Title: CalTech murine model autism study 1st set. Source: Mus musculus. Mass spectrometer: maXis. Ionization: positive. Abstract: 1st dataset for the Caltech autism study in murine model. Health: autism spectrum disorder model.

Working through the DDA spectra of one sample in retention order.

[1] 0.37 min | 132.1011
86.0957 999 [C5H12N+]
87.0989 52
90.0506 32
132.1015 889 [precursor]
Result: C6H14NO2+; most likely C6H13NO2 as [M+H]+. No structure assigned. Confidence 0.99.
Candidates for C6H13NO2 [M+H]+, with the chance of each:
  2-(propylamino)propanoic acid, CCCNC(C)C(=O)O 6%
  Leucine, CC(C)CC(N)C(=O)O 6%
  none of these 88%

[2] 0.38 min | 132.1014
86.0959 854 [C5H12N+]
90.0548 28
132.1010 999 [precursor]
Result: C6H14NO2+; most likely C6H13NO2 as [M+H]+. No structure assigned. Confidence 0.99.
Candidates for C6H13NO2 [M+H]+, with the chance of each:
  2-(propylamino)propanoic acid, CCCNC(C)C(=O)O 6%
  Leucine, CC(C)CC(N)C(=O)O 6%
  none of these 88%

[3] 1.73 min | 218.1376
84.0786 60
126.0874 109
130.0702 42
130.0883 102
131.0984 50
147.9872 36
167.0228 26
172.1326 842 [C9H18NO2+]
184.0921 36
190.1049 42
195.0130 115
205.0901 54
212.9510 40
218.1382 999 [precursor]
Result: Composition C10H20NO4+; not identified further. Confidence 0.98.

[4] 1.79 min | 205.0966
118.0644 74 [C8H8N+]
132.0793 57 [C9H10N+]
143.0722 57
144.0808 122 [C10H10N+]
146.0596 358 [C9H8NO+]
159.0921 77 [C10H11N2+]
170.0601 42 [C11H8NO+]
188.0701 999 [C11H10NO2+]
189.0748 94
205.0974 199 [precursor]
Result: Neutral formula C11H12N2O2 ([M+H]+); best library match Tryptophan, SMILES NC(Cc1c[nH]c2ccccc12)C(=O)O. Could also be O=C(O)CNCc1c[nH]c2ccccc12.

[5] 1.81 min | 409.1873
118.0624 56
146.0605 305 [C9H8NO+]
159.0925 41
188.0711 999 [C11H10NO2+]
189.0727 136
205.0961 976 [C11H13N2O2+]
206.0997 102
251.1418 37
Result: Composition C22H25N4O4+; not identified further. Confidence 0.99.

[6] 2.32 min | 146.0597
75.0832 73
117.0585 59
118.0335 46
118.0645 429 [C8H8N+]
119.0704 66
122.0002 64
123.9930 64
146.0600 999 [precursor]
Result: Composition C9H8NO+; not identified further. Confidence 1.00.

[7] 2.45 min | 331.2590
84.0798 138 [C5H10N+]
90.0533 11
99.0984 8
130.0862 145 [C6H12NO2+]
131.0846 12 [C10H11+]
138.0926 8
142.0854 169 [C7H12NO2+]
143.0916 21
155.1198 11
156.1010 105 [C8H14NO2+]
157.1009 10 [C12H13+]
159.1096 18
174.1154 9
201.1237 8 [C9H17N2O3+]
202.1082 48 [C9H16NO4+]
202.1815 9
219.1326 113 [C9H19N2O4+]
220.1359 12
221.1385 9
246.0333 8
268.2256 49 [C16H30NO2+]
269.2293 12
270.2341 8
286.2976 8
312.8372 9
314.2331 29 [C17H32NO4+]
315.2395 10
331.2593 999 [precursor]
Result: C17H35N2O4+; most likely C17H34N2O4 as [M+H]+. No structure assigned. Confidence 0.98.

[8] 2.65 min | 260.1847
88.0387 573 [C3H6NO2+]
89.0429 71
102.0537 45 [C4H8NO2+]
130.0494 94 [C5H8NO3+]
130.9986 65
148.0599 984 [C5H10NO4+]
149.0063 34
214.1831 31
223.0482 60
260.1843 999 [precursor]
Result: Composition C13H26NO4+; not identified further. Likely class: Carboxylic acids and derivatives. Confidence 1.00.

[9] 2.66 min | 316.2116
116.0698 31 [C5H10NO2+]
144.0650 446 [C6H10NO3+]
145.0684 27
158.0809 78 [C7H12NO3+]
204.0862 191 [C8H14NO5+]
205.0899 20
270.2061 37 [C15H28NO3+]
316.2114 999 [precursor]
Result: C16H30NO5+; most likely C16H29NO5 as [M+H]+. No structure assigned. Confidence 0.99.

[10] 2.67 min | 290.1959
88.0369 21
107.0839 27
114.0570 25
118.0486 442 [C4H8NO3+]
118.0825 23
123.1186 21
132.0652 189 [C5H10NO3+]
133.0675 33
137.0133 21
139.0047 21
142.0493 49 [C6H8NO3+]
160.0603 40 [C6H10NO4+]
178.0704 570 [C6H12NO5+]
179.0725 22
183.1730 44 [C12H23O+]
216.1503 22
227.1978 38
230.9864 17
239.1138 18
244.1896 85 [C13H26NO3+]
270.2090 18
275.1440 19
290.1968 999 [precursor]
Result: C14H28NO5+; most likely C14H27NO5 as [M+H]+. No structure assigned. Confidence 0.95.

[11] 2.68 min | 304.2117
86.0593 43 [C4H8NO+]
114.0548 20 [C5H8NO2+]
128.0691 13 [C6H10NO2+]
132.0647 170 [C5H10NO3+]
133.0683 11
146.0807 82 [C6H12NO3+]
156.0654 18 [C7H10NO3+]
174.0754 59 [C7H12NO4+]
192.0862 243 [C7H14NO5+]
193.0900 15
258.2061 37 [C14H28NO3+]
304.2116 999 [precursor]
Result: Composition C15H30NO5+; not identified further. Confidence 1.00.

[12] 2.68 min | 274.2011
98.0589 29 [C5H8NO+]
102.0547 275 [C4H8NO2+]
116.0699 232 [C5H10NO2+]
144.0646 28 [C6H10NO3+]
162.0753 562 [C6H12NO4+]
163.0816 30
228.1955 37 [C13H26NO2+]
274.2013 999 [precursor]
Result: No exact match. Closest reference: aminoadipic-acid-C10:0, CCCCCCCCCC(=O)NC(CCCC(=O)O)C(=O)O ([M+H]+ 316.2118), shifted by -42.0106 (-C2H2O). (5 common, 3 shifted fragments) Formula C14H27NO4, [M+H]+. The scaffold is a hypothesis.

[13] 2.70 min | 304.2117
86.0590 33 [C4H8NO+]
114.0542 19 [C5H8NO2+]
128.0704 9 [C6H10NO2+]
130.0846 10 [C6H12NO2+]
132.0650 179 [C5H10NO3+]
133.0678 11
146.0814 91 [C6H12NO3+]
147.0830 7
156.0653 14 [C7H10NO3+]
174.0752 48 [C7H12NO4+]
192.0861 222 [C7H14NO5+]
193.0890 25
258.2064 42 [C14H28NO3+]
302.2327 21
304.2113 999 [precursor]
Result: Composition C15H30NO5+; not identified further. Likely class: Carboxylic acids and derivatives. Confidence 1.00.

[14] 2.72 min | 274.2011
102.0546 227 [C4H8NO2+]
103.0584 20
116.0712 144 [C5H10NO2+]
117.0745 23
144.0638 19
162.0748 494 [C6H12NO4+]
163.0754 16
228.1949 32 [C13H26NO2+]
272.2136 15
274.2012 999 [precursor]
Result: C14H28NO4+; most likely C14H27NO4 as [M+H]+. No structure assigned. Confidence 0.96.

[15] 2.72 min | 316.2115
144.0648 840 [C6H10NO3+]
145.0204 25
149.0610 36
155.1433 25
158.0802 94 [C7H12NO3+]
186.0788 32
204.0343 39
204.0847 333 [C8H14NO5+]
212.2014 96 [C13H26NO+]
270.2053 129 [C15H28NO3+]
302.1971 35 [C15H28NO5+]
316.2109 999 [precursor]
Result: C16H30NO5+; most likely C16H29NO5 as [M+H]+. No structure assigned. Likely class: Carboxylic acids and derivatives. Confidence 0.95.

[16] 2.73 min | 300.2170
100.0746 29 [C5H10NO+]
128.0698 715 [C6H10NO2+]
129.0735 52
142.0858 253 [C7H12NO2+]
143.0889 24
188.0912 324 [C8H14NO4+]
189.0939 39
254.2113 91 [C15H28NO2+]
300.2165 999 [precursor]
Result: C16H30NO4+; most likely C16H29NO4 as [M+H]+. No structure assigned. Likely class: Carboxylic acids and derivatives. Confidence 0.99.
Candidates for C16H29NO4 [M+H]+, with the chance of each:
  4-(2-ethylhexoxy)-4-oxo-2-pyrrolidin-1-ylbutanoic acid, CCCCC(CC)COC(=O)CC(C(=O)O)N1CCCC1 22%
  CCCCC(CC)COC(=O)CCN1CCCC1C(=O)O (in silico) 8%
  none of these 70%

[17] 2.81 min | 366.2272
119.0433 12
123.0431 69 [C7H7O2+]
133.0499 27 [C5H9O4+]
146.0590 31 [C9H8NO+]
147.0440 48 [C9H7O2+]
148.0752 344 [C9H10NO+]
149.0809 42
165.0533 102 [C9H9O3+]
166.0509 15
190.0853 43 [C11H12NO2+]
191.0888 15
194.0800 220 [C10H12NO3+]
195.0814 21
208.0962 382 [C11H14NO3+]
209.0998 49
254.1030 227 [C12H16NO5+]
255.1060 27
320.2237 93
321.2296 15
366.2264 999 [precursor]
Result: C20H32NO5+; most likely C20H31NO5 as [M+H]+. No structure assigned. Confidence 0.96.

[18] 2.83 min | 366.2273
119.0482 26
121.0646 40 [C8H9O+]
123.0417 36
135.0670 29
146.0617 28
147.0434 102 [C9H7O2+]
148.0747 430 [C9H10NO+]
149.0749 43
165.0565 145 [C12H7N+•]
190.0853 33 [C11H12NO2+]
194.0791 268 [C10H12NO3+]
195.0826 29
208.0527 29
208.0965 692 [C11H14NO3+]
209.1030 86 [C11H15NO3+•]
254.1023 197 [C12H16NO5+]
255.1084 27
320.2230 135 [C19H30NO3+]
366.2267 999 [precursor]
Result: C20H32NO5+; most likely C20H31NO5 as [M+H]+. No structure assigned. Confidence 0.95.

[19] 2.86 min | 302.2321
84.0803 27 [C5H10N+]
126.0881 15
128.0692 69 [C6H10NO2+]
129.0706 9
130.0862 117 [C6H12NO2+]
131.0892 14
142.0859 9
144.1017 281 [C7H14NO2+]
145.1049 21
188.0923 34 [C8H14NO4+]
190.1063 176 [C8H16NO4+]
191.1069 20
254.2103 9
256.2254 75 [C15H30NO2+]
257.2306 22
300.2146 110
302.2321 999 [precursor]
Result: Composition C16H32NO4+; not identified further. Confidence 0.97.

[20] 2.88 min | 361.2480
102.0542 89 [C4H8NO2+]
115.0541 31
132.0815 41 [C9H10N+]
148.0759 54 [C9H10NO+]
160.0749 860 [C10H10NO+]
161.0783 91
214.1799 136 [C12H24NO2+]
249.1244 27
361.2479 999 [precursor]
Result: C21H33N2O3+; most likely C21H32N2O3 as [M+H]+. No structure assigned. Confidence 0.99.
Candidates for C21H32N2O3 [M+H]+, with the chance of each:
  CCCCCCCCOC(=O)CCNCCc1c[nH]c2ccc(O)cc12 (in silico) 9%
  CCCCC(CC)COC(=O)CCNCCc1c[nH]c2ccc(O)cc12 (in silico) 8%
  none of these 83%

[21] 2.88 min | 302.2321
82.0645 41 [C5H8N+]
84.0794 80 [C5H10N+]
118.9830 33
126.0920 107 [C7H12NO+]
128.0691 290 [C6H10NO2+]
129.0707 43
130.0874 282
132.0631 36
135.1171 40 [C10H15+]
142.0857 116 [C7H12NO2+]
143.1013 41
144.1004 464 [C7H14NO2+]
165.9518 41
167.0711 35
169.9041 35
188.0898 144 [C8H14NO4+]
189.0952 103
190.1036 235
191.1087 31
202.8728 32
244.9779 32
248.0884 33
256.2257 95 [C15H30NO2+]
258.9359 43
283.1659 39
291.0283 31
300.2171 412
302.2320 999 [precursor]
Result: Composition C16H32NO4+; not identified further. Confidence 0.97.

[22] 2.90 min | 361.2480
84.0427 29
102.0545 89 [C4H8NO2+]
115.0536 38 [C9H7+]
132.0805 26
148.0757 44 [C9H10NO+]
160.0747 854 [C10H10NO+]
161.0784 84
214.1796 98 [C12H24NO2+]
249.1233 32
361.2480 999 [precursor]
Result: C21H33N2O3+; most likely C21H32N2O3 as [M+H]+. No structure assigned. Confidence 0.99.
Candidates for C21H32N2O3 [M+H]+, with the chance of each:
  CCCCCCCCOC(=O)CCNCCc1c[nH]c2ccc(O)cc12 (in silico) 9%
  CCCCC(CC)COC(=O)CCNCCc1c[nH]c2ccc(O)cc12 (in silico) 8%
  none of these 83%
